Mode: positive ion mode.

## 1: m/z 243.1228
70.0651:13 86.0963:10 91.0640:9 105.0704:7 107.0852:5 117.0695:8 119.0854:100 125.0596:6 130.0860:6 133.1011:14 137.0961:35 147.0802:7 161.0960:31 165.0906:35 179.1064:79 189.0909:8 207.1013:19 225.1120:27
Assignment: Formula only (level 4): ion C12H19O5+; adduct uncertain. It comes off at 4.0 min.
Annotated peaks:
- 225.1120 = C12H17O4+ (H2O lost)
- 207.1013 = C12H15O3+ (2 H2O lost)
- 189.0909 = C12H13O2+ (3 H2O lost)
- 179.1064 = C11H15O2+ (CH2O2 + H2O lost)
- 165.0906 = C10H13O2+ (C2H6O3 lost)
- 161.0960 = C11H13O+ (CH6O4 lost)
- 147.0802 = C10H11O+ (C2H8O4 lost)
- 137.0961 = C9H13O+ (C3H6O4 lost)
- 133.1011 = C10H13+ (C2H6O5 lost)
- 125.0596 = C7H9O2+ (C5H10O3 lost)
- 119.0854 = C9H11+ (C3H8O5 lost)
- 117.0695 = C9H9+ (C3H10O5 lost)
- 107.0852 = C8H11+ (C4H8O5 lost)
- 105.0704 = C8H9+ (C4H10O5 lost)

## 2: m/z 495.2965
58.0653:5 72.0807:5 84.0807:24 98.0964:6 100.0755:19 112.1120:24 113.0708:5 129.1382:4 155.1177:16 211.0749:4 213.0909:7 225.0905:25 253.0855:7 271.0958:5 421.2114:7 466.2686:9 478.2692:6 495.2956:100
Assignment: Ion C28H39N4O4+, likely [M+H]+ of C28H38N4O4; structure open. Likely class: Macrolactams. It comes off at 4.2 min.
Annotated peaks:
- 495.2956 = C28H39N4O4+ precursor
- 478.2692 = C28H36N3O4+ (NH3 lost)
- 466.2686 = C27H36N3O4+ (CH3N lost)
- 421.2114 = C25H29N2O4+ (C3H10N2 lost)
- 271.0958 = C16H15O4+
- 253.0855 = C16H13O3+
- 225.0905 = C15H13O2+
- 213.0909 = C14H13O2+
- 211.0749 = C14H11O2+
- 155.1177 = C8H15N2O+
- 129.1382 = C7H17N2+
- 113.0708 = C5H9N2O+
- 112.1120 = C7H14N+
- 100.0755 = C5H10NO+
- 98.0964 = C6H12N+
- 84.0807 = C5H10N+
- 72.0807 = C4H10N+
- 58.0653 = C3H8N+
Candidates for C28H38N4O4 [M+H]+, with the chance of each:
- O=C1CC2NCCCNCCCCN(CCCN1)C(=O)CCc1ccc(O)c(c1)Oc1ccc2cc1 (in silico): 17%
- O=C1CC2NCCCNCCCCN(CCCN1)C(=O)C(Cc1ccc(O)cc1)c1cc2ccc1O (in silico): 3%
- something else: 80%

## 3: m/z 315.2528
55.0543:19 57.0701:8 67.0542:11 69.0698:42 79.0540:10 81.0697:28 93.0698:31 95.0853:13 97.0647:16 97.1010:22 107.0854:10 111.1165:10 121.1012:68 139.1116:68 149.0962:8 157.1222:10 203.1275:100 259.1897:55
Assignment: C18H34O4, seen as [M+H]+. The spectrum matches Dibutyl sebacate, CCCCOC(=O)CCCCCCCCC(=O)OCCCC (MSI level 2). (Fatty Acyls). It comes off at 4.1 min.
Annotated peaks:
- 259.1897 = C14H27O4+ from *OC(=O)CCCCCCCCC(=O)OCCCC
- 203.1275 = C10H19O4+ (C8H16 lost)
- 157.1222 = C9H17O2+ from *CCCCC(=O)OCCCC
- 149.0962 = C10H13O+ (C8H22O3 lost)
- 139.1116 = C9H15O+ (C9H20O3 lost)
- 121.1012 = C9H13+ (C9H22O4 lost)
- 111.1165 = C8H15+
- 107.0854 = C8H11+
- 97.1010 = C7H13+
- 97.0647 = C6H9O+
- 95.0853 = C7H11+
- 93.0698 = C7H9+
- 81.0697 = C6H9+
- 79.0540 = C6H7+
- 69.0698 = C5H9+
- 67.0542 = C5H7+
- 57.0701 = C4H9+ from *CCCC
- 55.0543 = C4H7+

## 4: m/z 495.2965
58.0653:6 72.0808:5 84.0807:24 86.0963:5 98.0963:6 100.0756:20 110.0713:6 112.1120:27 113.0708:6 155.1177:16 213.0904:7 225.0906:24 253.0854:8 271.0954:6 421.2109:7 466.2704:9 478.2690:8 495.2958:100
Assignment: Ion C28H39N4O4+, likely [M+H]+ of C28H38N4O4; structure open. Likely class: Macrolactams. It comes off at 4.1 min.
Annotated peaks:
- 495.2958 = C28H39N4O4+ precursor
- 478.2690 = C28H36N3O4+ (NH3 lost)
- 466.2704 = C27H36N3O4+ (CH3N lost)
- 421.2109 = C25H29N2O4+ (C3H10N2 lost)
- 271.0954 = C16H15O4+
- 253.0854 = C16H13O3+
- 225.0906 = C15H13O2+
- 213.0904 = C14H13O2+
- 155.1177 = C8H15N2O+
- 113.0708 = C5H9N2O+
- 112.1120 = C7H14N+
- 110.0713 = C5H8N3+
- 100.0756 = C5H10NO+
- 98.0963 = C6H12N+
- 86.0963 = C5H12N+
- 84.0807 = C5H10N+
- 72.0808 = C4H10N+
- 58.0653 = C3H8N+
Candidates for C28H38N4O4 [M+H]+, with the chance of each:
- O=C1CC2NCCCNCCCCN(CCCN1)C(=O)CCc1ccc(O)c(c1)Oc1ccc2cc1 (in silico): 17%
- O=C1CC2NCCCNCCCCN(CCCN1)C(=O)C(Cc1ccc(O)cc1)c1cc2ccc1O (in silico): 3%
- something else: 80%

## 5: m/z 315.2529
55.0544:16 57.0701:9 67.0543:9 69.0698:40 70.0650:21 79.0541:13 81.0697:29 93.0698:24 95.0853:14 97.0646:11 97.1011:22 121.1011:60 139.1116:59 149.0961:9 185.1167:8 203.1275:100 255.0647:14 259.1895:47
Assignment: [M+H]+ of Dibutyl sebacate (C18H34O4); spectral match. CCCCOC(=O)CCCCCCCCC(=O)OCCCC. Belongs to Fatty Acyls. It comes off at 4.3 min.
Annotated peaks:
- 259.1895 = C14H27O4+ from *OC(=O)CCCCCCCCC(=O)OCCCC
- 203.1275 = C10H19O4+ (C8H16 lost)
- 185.1167 = C10H17O3+ (C8H18O lost)
- 149.0961 = C10H13O+ (C8H22O3 lost)
- 139.1116 = C9H15O+ (C9H20O3 lost)
- 121.1011 = C9H13+ (C9H22O4 lost)
- 97.1011 = C7H13+
- 97.0646 = C6H9O+
- 95.0853 = C7H11+
- 93.0698 = C7H9+
- 81.0697 = C6H9+
- 79.0541 = C6H7+
- 69.0698 = C5H9+
- 67.0543 = C5H7+
- 57.0701 = C4H9+ from *CCCC
- 55.0544 = C4H7+

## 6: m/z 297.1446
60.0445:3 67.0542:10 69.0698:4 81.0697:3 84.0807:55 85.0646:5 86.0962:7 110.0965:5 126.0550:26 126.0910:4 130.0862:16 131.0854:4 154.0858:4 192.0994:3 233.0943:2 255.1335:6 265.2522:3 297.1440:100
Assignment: Ion C14H21N2O5+, likely [M+H]+ of C14H20N2O5; structure open. Likely class: Carboxylic acids and derivatives. It comes off at 4.3 min.
Annotated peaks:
- 297.1440 = C14H21N2O5+ precursor
- 255.1335 = C12H19N2O4+ (C2H2O lost)
- 154.0858 = C8H12NO2+ (C6H9NO3 lost)
- 131.0854 = C10H11+ (C4H10N2O5 lost)
- 130.0862 = C6H12NO2+ (C8H9NO3 lost)
- 126.0910 = C7H12NO+ (C7H9NO4 lost)
- 126.0550 = C6H8NO2+ (C8H13NO3 lost)
- 110.0965 = C7H12N+ (C7H9NO5 lost)
- 86.0962 = C5H12N+
- 85.0646 = C5H9O+
- 84.0807 = C5H10N+
- 81.0697 = C6H9+
- 69.0698 = C5H9+
- 67.0542 = C5H7+
- 60.0445 = C2H6NO+
Candidates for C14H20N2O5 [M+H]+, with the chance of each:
- CC(=O)NC(CCCCn1cc(O)c(=O)cc1C)C(=O)O (in silico): 10%
- CC(=O)NC(CCCCn1ccc(=O)c(O)c1C)C(=O)O (in silico): 7%
- something else: 83%

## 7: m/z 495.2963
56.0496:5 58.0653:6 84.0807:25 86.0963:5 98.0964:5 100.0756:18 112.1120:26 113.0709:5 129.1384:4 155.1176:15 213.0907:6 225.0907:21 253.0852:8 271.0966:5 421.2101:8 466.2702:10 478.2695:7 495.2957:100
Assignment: Ion C28H39N4O4+, likely [M+H]+ of C28H38N4O4; structure open. Likely class: Macrolactams. It comes off at 4.2 min.
Annotated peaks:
- 495.2957 = C28H39N4O4+ precursor
- 478.2695 = C28H36N3O4+ (NH3 lost)
- 466.2702 = C27H36N3O4+ (CH3N lost)
- 421.2101 = C25H29N2O4+ (C3H10N2 lost)
- 253.0852 = C16H13O3+
- 225.0907 = C15H13O2+
- 213.0907 = C14H13O2+
- 155.1176 = C8H15N2O+
- 129.1384 = C7H17N2+
- 113.0709 = C5H9N2O+
- 112.1120 = C7H14N+
- 100.0756 = C5H10NO+
- 98.0964 = C6H12N+
- 86.0963 = C5H12N+
- 84.0807 = C5H10N+
- 58.0653 = C3H8N+
- 56.0496 = C3H6N+
Candidates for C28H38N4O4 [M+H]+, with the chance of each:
- O=C1CC2NCCCNCCCCN(CCCN1)C(=O)CCc1ccc(O)c(c1)Oc1ccc2cc1 (in silico): 17%
- O=C1CC2NCCCNCCCCN(CCCN1)C(=O)C(Cc1ccc(O)cc1)c1cc2ccc1O (in silico): 3%
- something else: 80%

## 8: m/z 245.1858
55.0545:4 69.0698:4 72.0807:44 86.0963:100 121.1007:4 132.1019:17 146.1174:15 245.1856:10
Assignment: Ion C12H25N2O3+, likely [M+H]+ of C12H24N2O3; structure open. Likely class: Carboxylic acids and derivatives. It comes off at 4.1 min.
Annotated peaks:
- 245.1856 = C12H25N2O3+ precursor
- 146.1174 = C7H16NO2+ (C5H9NO lost)
- 132.1019 = C6H14NO2+ (C6H11NO lost)
- 86.0963 = C5H12N+ (C7H13NO3 lost)
- 72.0807 = C4H10N+ (C8H15NO3 lost)
- 69.0698 = C5H9+ (C7H16N2O3 lost)
- 55.0545 = C4H7+ (C8H18N2O3 lost)

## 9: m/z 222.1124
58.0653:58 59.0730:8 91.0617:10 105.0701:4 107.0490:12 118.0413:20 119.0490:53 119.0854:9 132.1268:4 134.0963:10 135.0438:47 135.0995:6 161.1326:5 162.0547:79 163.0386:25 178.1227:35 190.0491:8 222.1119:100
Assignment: Ion formula C12H16NO3+; adduct and structure open. It comes off at 4.2 min.
Annotated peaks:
- 222.1119 = C12H16NO3+ precursor
- 178.1227 = C11H16NO+ (CO2 lost)
- 163.0386 = C9H7O3+ (C3H9N lost)
- 162.0547 = C9H8NO2+ (C3H8O lost)
- 135.0438 = C8H7O2+ (C4H9NO lost)
- 134.0963 = C9H12N+ (C3H4O3 lost)
- 119.0854 = C9H11+ (C3H5NO3 lost)
- 119.0490 = C8H7O+ (C4H9NO2 lost)
- 118.0413 = C8H6O+•
- 107.0490 = C7H7O+ (C5H9NO2 lost)
- 105.0701 = C8H9+ (C4H7NO3 lost)
- 58.0653 = C3H8N+ (C9H8O3 lost)

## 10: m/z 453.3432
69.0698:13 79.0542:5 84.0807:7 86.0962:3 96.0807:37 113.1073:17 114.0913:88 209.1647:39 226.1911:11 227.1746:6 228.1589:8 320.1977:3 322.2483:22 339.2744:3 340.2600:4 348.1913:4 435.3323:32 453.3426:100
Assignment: Ion formula C24H45N4O4+; adduct and structure open. Likely class: Lactams. It comes off at 4.1 min.
Annotated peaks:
- 453.3426 = C24H45N4O4+ precursor
- 435.3323 = C24H43N4O3+ (H2O lost)
- 340.2600 = C18H34N3O3+ (C6H11NO lost)
- 322.2483 = C18H32N3O2+ (C6H13NO2 lost)
- 228.1589 = C12H22NO3+
- 227.1746 = C12H23N2O2+
- 226.1911 = C12H24N3O+
- 209.1647 = C12H21N2O+
- 114.0913 = C6H12NO+
- 113.1073 = C6H13N2+
- 96.0807 = C6H10N+
- 84.0807 = C5H10N+
- 79.0542 = C6H7+
- 69.0698 = C5H9+

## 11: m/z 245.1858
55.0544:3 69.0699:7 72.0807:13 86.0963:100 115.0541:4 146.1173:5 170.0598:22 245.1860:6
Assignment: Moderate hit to H-Leu-Ile-OH, CCC(C)C(NC(=O)C(N)CC(C)C)C(=O)O; C12H24N2O3 as [M+H]+. The formula is firmer than the structure. Ambiguous: Leucylleucine (CC(C)CC(N)C(=O)NC(CC(C)C)C(=O)O) fits too. Class: Organic acids and derivatives / Carboxylic acids and derivatives. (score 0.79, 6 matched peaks). It comes off at 4.3 min.
Annotated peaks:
- 245.1860 = C12H25N2O3+ precursor
- 146.1173 = C7H16NO2+ (C5H9NO lost)
- 86.0963 = C5H12N+ (C7H13NO3 lost)
- 72.0807 = C4H10N+ (C8H15NO3 lost)
- 69.0699 = C5H9+ (C7H16N2O3 lost)
- 55.0544 = C4H7+ (C8H18N2O3 lost)

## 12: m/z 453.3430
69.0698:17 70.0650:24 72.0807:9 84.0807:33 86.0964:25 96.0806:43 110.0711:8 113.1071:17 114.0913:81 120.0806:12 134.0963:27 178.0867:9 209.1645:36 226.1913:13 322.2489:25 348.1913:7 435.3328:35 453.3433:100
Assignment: Ion formula probably C24H45N4O4+. It comes off at 4.2 min.
Annotated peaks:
- 453.3433 = C24H45N4O4+ precursor
- 435.3328 = C24H43N4O3+ (H2O lost)
- 322.2489 = C18H32N3O2+ (C6H13NO2 lost)
- 226.1913 = C12H24N3O+
- 209.1645 = C12H21N2O+
- 178.0867 = C10H12NO2+
- 134.0963 = C9H12N+
- 120.0806 = C8H10N+
- 114.0913 = C6H12NO+
- 113.1071 = C6H13N2+
- 110.0711 = C5H8N3+
- 96.0806 = C6H10N+
- 86.0964 = C5H12N+
- 84.0807 = C5H10N+
- 72.0807 = C4H10N+
- 70.0650 = C4H8N+
- 69.0698 = C5H9+

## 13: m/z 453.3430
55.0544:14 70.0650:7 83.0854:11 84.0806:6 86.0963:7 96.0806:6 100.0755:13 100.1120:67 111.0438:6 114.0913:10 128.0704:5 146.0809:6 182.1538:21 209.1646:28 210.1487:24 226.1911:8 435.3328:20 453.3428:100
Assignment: Ion formula C24H45N4O4+; adduct and structure open. Likely class: Lactams. It comes off at 4.3 min.
Annotated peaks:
- 453.3428 = C24H45N4O4+ precursor
- 435.3328 = C24H43N4O3+ (H2O lost)
- 226.1911 = C12H24N3O+
- 210.1487 = C12H20NO2+
- 209.1646 = C12H21N2O+
- 182.1538 = C11H20NO+
- 146.0809 = C6H12NO3+
- 128.0704 = C6H10NO2+
- 114.0913 = C6H12NO+
- 111.0438 = C6H7O2+
- 100.1120 = C6H14N+
- 100.0755 = C5H10NO+
- 96.0806 = C6H10N+
- 86.0963 = C5H12N+
- 84.0806 = C5H10N+
- 83.0854 = C6H11+
- 70.0650 = C4H8N+
- 55.0544 = C4H7+

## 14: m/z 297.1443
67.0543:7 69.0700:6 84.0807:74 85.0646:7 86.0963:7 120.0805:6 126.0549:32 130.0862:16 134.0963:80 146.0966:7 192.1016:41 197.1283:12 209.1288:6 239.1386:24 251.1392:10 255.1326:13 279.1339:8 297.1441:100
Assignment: Ion C14H21N2O5+, likely [M+H]+ of C14H20N2O5; structure open. Likely class: Carboxylic acids and derivatives. It comes off at 4.0 min.
Annotated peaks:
- 297.1441 = C14H21N2O5+ precursor
- 279.1339 = C14H19N2O4+ (H2O lost)
- 255.1326 = C12H19N2O4+ (C2H2O lost)
- 251.1392 = C13H19N2O3+ (CH2O2 lost)
- 239.1386 = C12H19N2O3+ (C2H2O2 lost)
- 209.1288 = C11H17N2O2+ (C3H4O3 lost)
- 197.1283 = C10H17N2O2+ (C4H4O3 lost)
- 192.1016 = C11H14NO2+ (C3H7NO3 lost)
- 146.0966 = C10H12N+ (C4H9NO5 lost)
- 134.0963 = C9H12N+ (C5H9NO5 lost)
- 130.0862 = C6H12NO2+ (C8H9NO3 lost)
- 126.0549 = C6H8NO2+ (C8H13NO3 lost)
- 120.0805 = C8H10N+ (C6H11NO5 lost)
- 86.0963 = C5H12N+
- 85.0646 = C5H9O+
- 84.0807 = C5H10N+
- 69.0700 = C5H9+
- 67.0543 = C5H7+
Candidates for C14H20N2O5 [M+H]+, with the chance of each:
- CC(=O)NC(CCCCn1cc(O)c(=O)cc1C)C(=O)O (in silico): 10%
- CC(=O)NC(CCCCn1ccc(=O)c(O)c1C)C(=O)O (in silico): 7%
- something else: 83%

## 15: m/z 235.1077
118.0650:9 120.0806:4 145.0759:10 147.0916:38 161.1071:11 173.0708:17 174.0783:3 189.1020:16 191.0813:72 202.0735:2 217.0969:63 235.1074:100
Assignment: Ion formula C12H15N2O3+; adduct and structure open. Likely class: Diazanaphthalenes. It comes off at 4.1 min.
Annotated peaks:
- 235.1074 = C12H15N2O3+ precursor
- 217.0969 = C12H13N2O2+ (H2O lost)
- 191.0813 = C10H11N2O2+ (C2H4O lost)
- 189.1020 = C11H13N2O+ (CH2O2 lost)
- 173.0708 = C10H9N2O+ (C2H6O2 lost)
- 161.1071 = C10H13N2+ (C2H2O3 lost)
- 147.0916 = C9H11N2+ (C3H4O3 lost)
- 145.0759 = C9H9N2+ (C3H6O3 lost)
- 120.0806 = C8H10N+ (C4H5NO3 lost)
- 118.0650 = C8H8N+ (C4H7NO3 lost)

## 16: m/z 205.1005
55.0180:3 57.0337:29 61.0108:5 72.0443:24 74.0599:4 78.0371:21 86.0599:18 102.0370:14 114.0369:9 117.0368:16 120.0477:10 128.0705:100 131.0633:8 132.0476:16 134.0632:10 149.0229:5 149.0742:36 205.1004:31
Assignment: Ion C8H17N2O2S+, likely [M+H]+ of C8H16N2O2S; structure open. Likely class: Carboxylic acids and derivatives. It comes off at 4.3 min.
Annotated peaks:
- 205.1004 = C8H17N2O2S+ precursor
- 149.0742 = C5H13N2OS+ (C3H4O lost)
- 134.0632 = C5H12NOS+ (C3H5NO lost)
- 132.0476 = C5H10NOS+ (C3H7NO lost)
- 131.0633 = C5H11N2S+ (C3H6O2 lost)
- 128.0705 = C6H10NO2+ (C2H7NS lost)
- 120.0477 = C4H10NOS+ (C4H7NO lost)
- 117.0368 = C5H9OS+ (C3H8N2O lost)
- 114.0369 = C5H8NS+ (C3H9NO2 lost)
- 102.0370 = C4H8NS+ (C4H9NO2 lost)
- 86.0599 = C4H8NO+ (C4H9NOS lost)
- 78.0371 = C2H8NS+ (C6H9NO2 lost)
- 74.0599 = C3H8NO+ (C5H9NOS lost)
- 72.0443 = C3H6NO+ (C5H11NOS lost)
- 61.0108 = C2H5S+ (C6H12N2O2 lost)
- 57.0337 = C3H5O+ (C5H12N2OS lost)
Candidates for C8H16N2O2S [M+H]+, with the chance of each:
- CCC(=O)NCCC(=O)NCCS (in silico): 10%
- something else: 90%

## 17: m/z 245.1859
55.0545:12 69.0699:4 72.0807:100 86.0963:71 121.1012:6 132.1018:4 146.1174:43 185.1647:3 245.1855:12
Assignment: Ion C12H25N2O3+, likely [M+H]+ of C12H24N2O3; structure open. Likely class: Carboxylic acids and derivatives. It comes off at 4.1 min.
Annotated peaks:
- 245.1855 = C12H25N2O3+ precursor
- 146.1174 = C7H16NO2+ (C5H9NO lost)
- 121.1012 = C9H13+ (C3H12N2O3 lost)
- 86.0963 = C5H12N+ (C7H13NO3 lost)
- 72.0807 = C4H10N+ (C8H15NO3 lost)
- 55.0545 = C4H7+ (C8H18N2O3 lost)

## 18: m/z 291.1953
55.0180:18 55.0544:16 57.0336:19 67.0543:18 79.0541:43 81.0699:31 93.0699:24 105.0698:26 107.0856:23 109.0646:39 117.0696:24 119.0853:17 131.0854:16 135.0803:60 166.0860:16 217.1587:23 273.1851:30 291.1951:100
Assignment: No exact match. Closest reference: 5-(1,2,4a,5-tetramethyl-7-oxo-3,4,8,8a-tetrahydro-2H-naphthalen-1-yl)-3-methylpentanoic acid, CC1=CC(=O)CC2C1(C)CCC(C)C2(C)CCC(C)CC(=O)O ([M+H]+ 321.2424), shifted by -30.0470 (-C2H6). That gives C18H26O3 ([M+H]+). The link is tentative. It comes off at 4.3 min.
Annotated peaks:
- 291.1951 = C18H27O3+ precursor
- 135.0803 = C9H11O+ (C9H16O2 lost)
- 131.0854 = C10H11+ (C8H16O3 lost)
- 119.0853 = C9H11+ (C9H16O3 lost)
- 117.0696 = C9H9+ (C9H18O3 lost)
- 109.0646 = C7H9O+ (C11H18O2 lost)
- 107.0856 = C8H11+ (C10H16O3 lost)
- 105.0698 = C8H9+ (C10H18O3 lost)
- 93.0699 = C7H9+ (C11H18O3 lost)
- 81.0699 = C6H9+
- 79.0541 = C6H7+
- 67.0543 = C5H7+
- 55.0544 = C4H7+
- 55.0180 = C3H3O+

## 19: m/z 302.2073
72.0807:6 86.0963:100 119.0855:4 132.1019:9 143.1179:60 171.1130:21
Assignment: Ion C14H28N3O4+, likely [M+H]+ of C14H27N3O4; structure open. It comes off at 4.1 min.
Annotated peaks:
- 171.1130 = C8H15N2O2+ (C6H13NO2 lost)
- 143.1179 = C7H15N2O+ (C7H13NO3 lost)
- 132.1019 = C6H14NO2+ (C8H14N2O2 lost)
- 119.0855 = C9H11+ (C5H17N3O4 lost)
- 86.0963 = C5H12N+
- 72.0807 = C4H10N+
Candidates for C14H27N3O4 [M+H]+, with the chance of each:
- Gly-Ile-Ile, CCC(C)C(NC(=O)C(NC(=O)CN)C(C)CC)C(=O)O: 17%
- Gly-Leu-Ile, CCC(C)C(NC(=O)C(CC(C)C)NC(=O)CN)C(=O)O: 5%
- Gly-Ile-Leu, CCC(C)C(NC(=O)CN)C(=O)NC(CC(C)C)C(=O)O: 4%
- something else: 74%

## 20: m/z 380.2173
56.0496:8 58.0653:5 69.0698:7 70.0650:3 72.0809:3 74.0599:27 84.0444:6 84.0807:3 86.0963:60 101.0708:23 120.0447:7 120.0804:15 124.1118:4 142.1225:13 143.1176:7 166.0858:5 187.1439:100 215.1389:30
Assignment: Ion C19H30N3O5+, likely [M+H]+ of C19H29N3O5; structure open. Likely class: Polypeptides. It comes off at 4.1 min.
Annotated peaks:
- 215.1389 = C10H19N2O3+ (C9H11NO2 lost)
- 187.1439 = C9H19N2O2+ (C10H11NO3 lost)
- 166.0858 = C9H12NO2+
- 143.1176 = C7H15N2O+
- 142.1225 = C8H16NO+
- 124.1118 = C8H14N+
- 120.0804 = C8H10N+
- 120.0447 = C7H6NO+
- 101.0708 = C4H9N2O+
- 86.0963 = C5H12N+
- 84.0444 = C4H6NO+
- 74.0599 = C3H8NO+
- 69.0698 = C5H9+
- 58.0653 = C3H8N+
- 56.0496 = C3H6N+
Candidates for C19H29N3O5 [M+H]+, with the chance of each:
- Thr-Ile-Phe, CCC(C)C(NC(=O)C(N)C(C)O)C(=O)NC(Cc1ccccc1)C(=O)O: 44%
- Thr-Leu-Phe, CC(C)CC(NC(=O)C(N)C(C)O)C(=O)NC(Cc1ccccc1)C(=O)O: 7%
- something else: 49%

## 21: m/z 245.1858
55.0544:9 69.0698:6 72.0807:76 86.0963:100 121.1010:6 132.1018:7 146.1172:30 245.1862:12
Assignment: Ion C12H25N2O3+, likely [M+H]+ of C12H24N2O3; structure open. Likely class: Carboxylic acids and derivatives. It comes off at 4.2 min.
Annotated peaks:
- 245.1862 = C12H25N2O3+ precursor
- 146.1172 = C7H16NO2+ (C5H9NO lost)
- 132.1018 = C6H14NO2+ (C6H11NO lost)
- 121.1010 = C9H13+ (C3H12N2O3 lost)
- 86.0963 = C5H12N+ (C7H13NO3 lost)
- 72.0807 = C4H10N+ (C8H15NO3 lost)
- 69.0698 = C5H9+ (C7H16N2O3 lost)
- 55.0544 = C4H7+ (C8H18N2O3 lost)

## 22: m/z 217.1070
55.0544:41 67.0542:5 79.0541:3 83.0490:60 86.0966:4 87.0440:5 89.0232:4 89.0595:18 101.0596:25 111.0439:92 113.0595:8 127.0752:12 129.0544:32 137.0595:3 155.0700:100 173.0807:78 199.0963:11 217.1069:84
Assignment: Ion formula C10H17O5+; adduct and structure open. It comes off at 4.3 min.
Annotated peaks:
- 217.1069 = C10H17O5+ precursor
- 199.0963 = C10H15O4+ (H2O lost)
- 173.0807 = C8H13O4+ (C2H4O lost)
- 155.0700 = C8H11O3+ (C2H6O2 lost)
- 129.0544 = C6H9O3+ (C4H8O2 lost)
- 127.0752 = C7H11O2+ (C3H6O3 lost)
- 113.0595 = C6H9O2+ (C4H8O3 lost)
- 111.0439 = C6H7O2+ (C4H10O3 lost)
- 101.0596 = C5H9O2+ (C5H8O3 lost)
- 89.0595 = C4H9O2+ (C6H8O3 lost)
- 89.0232 = C3H5O3+ (C7H12O2 lost)
- 87.0440 = C4H7O2+ (C6H10O3 lost)
- 83.0490 = C5H7O+ (C5H10O4 lost)
- 67.0542 = C5H7+ (C5H10O5 lost)
- 55.0544 = C4H7+ (C6H10O5 lost)

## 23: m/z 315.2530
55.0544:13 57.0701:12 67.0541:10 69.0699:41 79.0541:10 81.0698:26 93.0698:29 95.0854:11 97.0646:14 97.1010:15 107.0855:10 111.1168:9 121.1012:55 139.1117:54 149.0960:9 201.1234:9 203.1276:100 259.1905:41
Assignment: Level 2: Dibutyl sebacate | C18H34O4 | [M+H]+ | CCCCOC(=O)CCCCCCCCC(=O)OCCCC. Compound class: Lipids and lipid-like molecules > Fatty Acyls. It comes off at 4.1 min.
Annotated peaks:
- 259.1905 = C14H27O4+ from *OC(=O)CCCCCCCCC(=O)OCCCC
- 203.1276 = C10H19O4+ (C8H16 lost)
- 149.0960 = C10H13O+ (C8H22O3 lost)
- 139.1117 = C9H15O+ (C9H20O3 lost)
- 121.1012 = C9H13+ (C9H22O4 lost)
- 111.1168 = C8H15+
- 107.0855 = C8H11+
- 97.1010 = C7H13+
- 97.0646 = C6H9O+
- 95.0854 = C7H11+
- 93.0698 = C7H9+
- 81.0698 = C6H9+
- 79.0541 = C6H7+
- 69.0699 = C5H9+
- 67.0541 = C5H7+
- 57.0701 = C4H9+ from *CCCC
- 55.0544 = C4H7+

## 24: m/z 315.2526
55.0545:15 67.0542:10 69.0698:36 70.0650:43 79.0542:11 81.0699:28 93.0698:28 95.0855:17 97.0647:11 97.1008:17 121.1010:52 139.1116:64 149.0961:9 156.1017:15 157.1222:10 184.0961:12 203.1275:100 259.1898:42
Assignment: Putatively Dibutyl sebacate (C18H34O4, [M+H]+): C(=O)(CCCCCCCCC(=O)OCCCC)OCCCC. Belongs to Lipids and lipid-like molecules > Fatty Acyls. It comes off at 4.2 min.
Annotated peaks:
- 259.1898 = C14H27O4+ from *OC(=O)CCCCCCCCC(=O)OCCCC
- 203.1275 = C10H19O4+ (C8H16 lost)
- 157.1222 = C9H17O2+ from *CCCCC(=O)OCCCC
- 149.0961 = C10H13O+ (C8H22O3 lost)
- 139.1116 = C9H15O+ (C9H20O3 lost)
- 121.1010 = C9H13+ (C9H22O4 lost)
- 97.1008 = C7H13+
- 97.0647 = C6H9O+
- 95.0855 = C7H11+
- 93.0698 = C7H9+
- 81.0699 = C6H9+
- 79.0542 = C6H7+
- 69.0698 = C5H9+
- 67.0542 = C5H7+
- 55.0545 = C4H7+

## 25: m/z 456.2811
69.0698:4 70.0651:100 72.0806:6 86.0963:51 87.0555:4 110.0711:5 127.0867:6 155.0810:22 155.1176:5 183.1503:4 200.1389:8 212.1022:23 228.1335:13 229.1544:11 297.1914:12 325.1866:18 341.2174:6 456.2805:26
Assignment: Ion C21H38N5O6+, likely [M+H]+ of C21H37N5O6; structure open. Likely class: Polypeptides. It comes off at 4.2 min.
Annotated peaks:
- 456.2805 = C21H38N5O6+ precursor
- 341.2174 = C16H29N4O4+ (C5H9NO2 lost)
- 325.1866 = C15H25N4O4+ (C6H13NO2 lost)
- 297.1914 = C14H25N4O3+ (C7H13NO3 lost)
- 229.1544 = C11H21N2O3+
- 228.1335 = C10H18N3O3+
- 212.1022 = C9H14N3O3+
- 200.1389 = C9H18N3O2+
- 155.1176 = C8H15N2O+
- 155.0810 = C7H11N2O2+
- 127.0867 = C6H11N2O+
- 110.0711 = C5H8N3+
- 87.0555 = C3H7N2O+
- 86.0963 = C5H12N+
- 72.0806 = C4H10N+
- 70.0651 = C4H8N+
- 69.0698 = C5H9+

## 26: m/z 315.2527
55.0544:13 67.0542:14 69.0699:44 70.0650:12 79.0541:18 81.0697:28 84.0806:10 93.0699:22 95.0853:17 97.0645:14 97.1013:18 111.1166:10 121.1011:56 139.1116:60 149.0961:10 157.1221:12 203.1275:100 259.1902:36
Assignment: Putatively Dibutyl sebacate (C18H34O4, [M+H]+): CCCCOC(=O)CCCCCCCCC(=O)OCCCC A positional isomer or stereoisomer could give the same spectrum. Compound class: Lipids and lipid-like molecules > Fatty Acyls. It comes off at 4.3 min.
Annotated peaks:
- 259.1902 = C14H27O4+ from *OC(=O)CCCCCCCCC(=O)OCCCC
- 203.1275 = C10H19O4+ (C8H16 lost)
- 157.1221 = C9H17O2+ from *CCCCC(=O)OCCCC
- 149.0961 = C10H13O+ (C8H22O3 lost)
- 139.1116 = C9H15O+ (C9H20O3 lost)
- 121.1011 = C9H13+ (C9H22O4 lost)
- 111.1166 = C8H15+
- 97.1013 = C7H13+
- 97.0645 = C6H9O+
- 95.0853 = C7H11+
- 93.0699 = C7H9+
- 81.0697 = C6H9+
- 79.0541 = C6H7+
- 69.0699 = C5H9+
- 67.0542 = C5H7+
- 55.0544 = C4H7+

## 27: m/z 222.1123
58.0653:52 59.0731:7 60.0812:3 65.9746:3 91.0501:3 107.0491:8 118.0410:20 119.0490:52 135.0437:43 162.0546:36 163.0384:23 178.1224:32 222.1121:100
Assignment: Ion formula C12H16NO3+; adduct and structure open. It comes off at 4.3 min.
Annotated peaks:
- 222.1121 = C12H16NO3+ precursor
- 178.1224 = C11H16NO+ (CO2 lost)
- 163.0384 = C9H7O3+ (C3H9N lost)
- 162.0546 = C9H8NO2+ (C3H8O lost)
- 135.0437 = C8H7O2+ (C4H9NO lost)
- 119.0490 = C8H7O+ (C4H9NO2 lost)
- 118.0410 = C8H6O+•
- 107.0491 = C7H7O+ (C5H9NO2 lost)
- 60.0812 = C3H10N+ (C9H6O3 lost)
- 58.0653 = C3H8N+ (C9H8O3 lost)

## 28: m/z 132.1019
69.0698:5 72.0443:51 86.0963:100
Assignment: Ion formula C6H14NO2+; adduct and structure open. Likely class: Carboxylic acids and derivatives. It comes off at 4.1 min.
Annotated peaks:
- 86.0963 = C5H12N+ (CH2O2 lost)
- 72.0443 = C3H6NO+ (C3H8O lost)
- 69.0698 = C5H9+ (CH5NO2 lost)

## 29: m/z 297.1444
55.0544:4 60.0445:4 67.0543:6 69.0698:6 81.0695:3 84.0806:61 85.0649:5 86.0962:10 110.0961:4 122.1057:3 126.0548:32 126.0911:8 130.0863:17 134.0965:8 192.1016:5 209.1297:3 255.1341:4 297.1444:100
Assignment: Ion C14H21N2O5+, likely [M+H]+ of C14H20N2O5; structure open. Likely class: Carboxylic acids and derivatives. It comes off at 4.2 min.
Annotated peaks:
- 297.1444 = C14H21N2O5+ precursor
- 255.1341 = C12H19N2O4+ (C2H2O lost)
- 192.1016 = C11H14NO2+ (C3H7NO3 lost)
- 134.0965 = C9H12N+ (C5H9NO5 lost)
- 130.0863 = C6H12NO2+ (C8H9NO3 lost)
- 126.0911 = C7H12NO+ (C7H9NO4 lost)
- 126.0548 = C6H8NO2+ (C8H13NO3 lost)
- 110.0961 = C7H12N+ (C7H9NO5 lost)
- 86.0962 = C5H12N+
- 85.0649 = C5H9O+
- 84.0806 = C5H10N+
- 81.0695 = C6H9+
- 69.0698 = C5H9+
- 67.0543 = C5H7+
- 60.0445 = C2H6NO+
- 55.0544 = C4H7+
Candidates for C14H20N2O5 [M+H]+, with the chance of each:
- CC(=O)NC(CCCCn1cc(O)c(=O)cc1C)C(=O)O (in silico): 10%
- CC(=O)NC(CCCCn1ccc(=O)c(O)c1C)C(=O)O (in silico): 7%
- something else: 83%

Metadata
Species: Mus musculus
Mass spectrometer: Q Exactive
Extract: 70% methanol
Genotype: heterozygous Baat knockout
Material: feces
Study: BAAT knockout mouse metabolome
Keywords: Mouse, bile acid, BAAT
